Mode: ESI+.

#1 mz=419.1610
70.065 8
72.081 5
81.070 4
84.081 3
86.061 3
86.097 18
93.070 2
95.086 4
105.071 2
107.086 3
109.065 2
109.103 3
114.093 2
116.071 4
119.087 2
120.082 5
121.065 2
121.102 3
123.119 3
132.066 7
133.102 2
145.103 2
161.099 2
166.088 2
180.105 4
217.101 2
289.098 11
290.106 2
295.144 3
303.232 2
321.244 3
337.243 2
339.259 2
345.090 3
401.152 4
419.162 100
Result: C19H28N2NaO5S+; most likely C19H28N2O5S as [M+Na]+. No structure assigned. This ion alone may not settle the call. Retention 204 s.
Peak formulas, by exact mass: 70.065 = C4H8N+; 72.081 = C4H10N+; 81.070 = C6H9+; 84.081 = C5H10N+; 86.061 = C4H8NO+; 86.097 = C5H12N+; 93.070 = C7H9+; 95.086 = C7H11+; 105.071 = C8H9+; 107.086 = C8H11+; 109.065 = C7H9O+; 109.103 = C8H13+; 116.071 = C5H10NO2+; 121.065 = C8H9O+; 132.066 = C5H10NO3+; 133.102 = C10H13+; 145.103 = C8H17S+; 161.099 = C8H17OS+; 180.105 = C7H18NO2S+; 345.090 = C15H18N2NaO4S+ (C4H10O lost); 401.152 = C19H26N2NaO4S+ (H2O lost); 419.162 = C19H28N2NaO5S+ precursor

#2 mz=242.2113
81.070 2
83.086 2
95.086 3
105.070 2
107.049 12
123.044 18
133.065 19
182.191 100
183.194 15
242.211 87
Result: C14H28NO2+; most likely C14H27NO2 as [M+H]+. No structure assigned. Retention 221 s.
Peak formulas, by exact mass: 107.049 = C7H7O+; 182.191 = C12H24N+ (C2H4O2 lost); 242.211 = C14H28NO2+ precursor

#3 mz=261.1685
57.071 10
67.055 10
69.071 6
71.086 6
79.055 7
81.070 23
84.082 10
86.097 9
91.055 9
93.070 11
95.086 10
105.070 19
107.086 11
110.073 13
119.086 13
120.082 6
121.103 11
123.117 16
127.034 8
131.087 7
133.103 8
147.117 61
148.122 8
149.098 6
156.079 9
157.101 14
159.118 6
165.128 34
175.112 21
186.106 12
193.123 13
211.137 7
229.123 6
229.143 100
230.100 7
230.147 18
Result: C13H25O5+; most likely C13H24O5 as [M+H]+. No structure assigned. Retention 216 s.
Peak formulas, by exact mass: 57.071 = C4H9+; 67.055 = C5H7+; 69.071 = C5H9+; 71.086 = C5H11+; 79.055 = C6H7+; 81.070 = C6H9+; 91.055 = C7H7+; 93.070 = C7H9+; 95.086 = C7H11+; 105.070 = C8H9+; 107.086 = C8H11+; 119.086 = C9H11+; 123.117 = C9H15+; 147.117 = C11H15+; 157.101 = C12H13+; 165.128 = C11H17O+ (C2H8O4 lost); 175.112 = C12H15O+ (CH10O4 lost); 193.123 = C12H17O2+ (CH8O3 lost); 229.143 = C12H21O4+ (CH4O lost)
Ranked candidates for C13H24O5 [M+H]+: COC(=O)CCCCCCCCC(O)CC(=O)O (in silico), p=8%; 3-methoxydodecanedioic acid, COC(CCCCCCCCC(=O)O)CC(=O)O, p=4%; none of these, p=88%

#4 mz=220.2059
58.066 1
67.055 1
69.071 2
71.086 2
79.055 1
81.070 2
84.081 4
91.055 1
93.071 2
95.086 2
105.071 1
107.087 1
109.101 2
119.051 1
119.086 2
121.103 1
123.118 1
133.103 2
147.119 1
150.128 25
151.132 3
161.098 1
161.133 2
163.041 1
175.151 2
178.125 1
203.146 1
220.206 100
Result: Ion formula C15H26N+; adduct and structure open. Retention 212 s.
Peak formulas, by exact mass: 58.066 = C3H8N+; 67.055 = C5H7+; 69.071 = C5H9+; 71.086 = C5H11+; 81.070 = C6H9+; 84.081 = C5H10N+; 93.071 = C7H9+; 95.086 = C7H11+; 105.071 = C8H9+; 107.087 = C8H11+; 109.101 = C8H13+; 119.086 = C9H11+; 123.118 = C9H15+ (C6H11N lost); 150.128 = C10H16N+ (C5H10 lost); 161.133 = C12H17+ (C3H9N lost); 220.206 = C15H26N+ precursor

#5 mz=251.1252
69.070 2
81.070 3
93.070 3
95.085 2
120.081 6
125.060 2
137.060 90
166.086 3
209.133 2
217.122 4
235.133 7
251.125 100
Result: Ion formula C12H20NaO4+; adduct and structure open. Retention 214 s.
Peak formulas, by exact mass: 137.060 = C8H9O2+; 251.125 = C12H20NaO4+ precursor

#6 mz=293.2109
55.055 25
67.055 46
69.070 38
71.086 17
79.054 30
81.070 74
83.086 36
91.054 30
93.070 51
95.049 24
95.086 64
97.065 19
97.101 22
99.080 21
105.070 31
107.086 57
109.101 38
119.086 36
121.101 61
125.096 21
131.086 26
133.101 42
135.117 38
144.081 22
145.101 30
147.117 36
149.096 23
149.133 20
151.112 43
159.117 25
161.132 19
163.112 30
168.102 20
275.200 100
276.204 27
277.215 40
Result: No confident match or formula. Retention 220 s.

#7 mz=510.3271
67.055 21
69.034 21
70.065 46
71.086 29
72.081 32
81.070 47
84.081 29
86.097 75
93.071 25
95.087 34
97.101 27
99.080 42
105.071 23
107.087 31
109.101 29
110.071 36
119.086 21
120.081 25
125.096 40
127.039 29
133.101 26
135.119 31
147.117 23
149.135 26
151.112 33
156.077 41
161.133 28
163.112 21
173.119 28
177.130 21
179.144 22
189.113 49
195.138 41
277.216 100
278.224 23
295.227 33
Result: Ion formula C24H48NO10+; adduct and structure open. Retention 213 s.
Peak formulas, by exact mass: 67.055 = C5H7+; 69.034 = C4H5O+; 71.086 = C5H11+; 81.070 = C6H9+; 93.071 = C7H9+; 95.087 = C7H11+; 97.101 = C7H13+; 99.080 = C6H11O+; 105.071 = C8H9+; 107.087 = C8H11+; 109.101 = C8H13+; 119.086 = C9H11+; 125.096 = C8H13O+; 127.039 = C6H7O3+; 133.101 = C10H13+; 147.117 = C11H15+; 151.112 = C10H15O+; 161.133 = C12H17+; 163.112 = C11H15O+; 179.144 = C12H19O+; 189.113 = C9H17O4+; 195.138 = C12H19O2+; 277.216 = C18H29O2+

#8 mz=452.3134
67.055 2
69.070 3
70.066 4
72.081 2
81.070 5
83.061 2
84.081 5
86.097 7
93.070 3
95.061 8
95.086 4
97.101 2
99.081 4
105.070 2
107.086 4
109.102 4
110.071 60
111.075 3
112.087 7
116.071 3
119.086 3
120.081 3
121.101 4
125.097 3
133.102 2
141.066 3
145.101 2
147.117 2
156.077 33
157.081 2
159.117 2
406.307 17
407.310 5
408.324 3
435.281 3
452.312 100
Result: C24H42N3O5+; most likely C24H41N3O5 as [M+H]+. No structure assigned. Likely class: Carboxylic acids and derivatives. Retention 212 s.
Peak formulas, by exact mass: 69.070 = C5H9+; 70.066 = C4H8N+; 72.081 = C4H10N+; 81.070 = C6H9+; 84.081 = C5H10N+; 86.097 = C5H12N+; 93.070 = C7H9+; 95.061 = C5H7N2+; 95.086 = C7H11+; 99.081 = C6H11O+; 107.086 = C8H11+; 109.102 = C8H13+; 110.071 = C5H8N3+; 112.087 = C5H10N3+; 116.071 = C5H10NO2+; 119.086 = C9H11+; 120.081 = C8H10N+; 125.097 = C8H13O+; 141.066 = C6H9N2O2+; 156.077 = C6H10N3O2+; 406.307 = C23H40N3O3+ (CH2O2 lost); 408.324 = C23H42N3O3+ (CO2 lost); 452.312 = C24H42N3O5+ precursor
Ranked candidates for C24H41N3O5 [M+H]+: O=C(O)CCCCCCCCCCCCCCCCC(=O)NC(Cc1cnc[nH]1)C(=O)O (in silico), p=12%; O=C(CCCCCCCC1OC1CCCCCCCCO)NC(Cc1cnc[nH]1)C(=O)O (in silico), p=4%; none of these, p=84%

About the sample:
Source: Mus musculus
Instrument: Q-Exactive
Preparation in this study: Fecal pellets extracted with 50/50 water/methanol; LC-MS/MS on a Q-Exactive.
Extract: 50/50 water/methanol
Latitude and longitude as deposited: 32.84 N, 117.26 W
Medium: high-fat diet
Cage: 4
Time: collection 1
Dose: 8 weeks
Treatment: room air control
Genotype: LDLR knockout
Setting: On counter
Material: feces
Study: Mouse Fecal Metabolites
Accession: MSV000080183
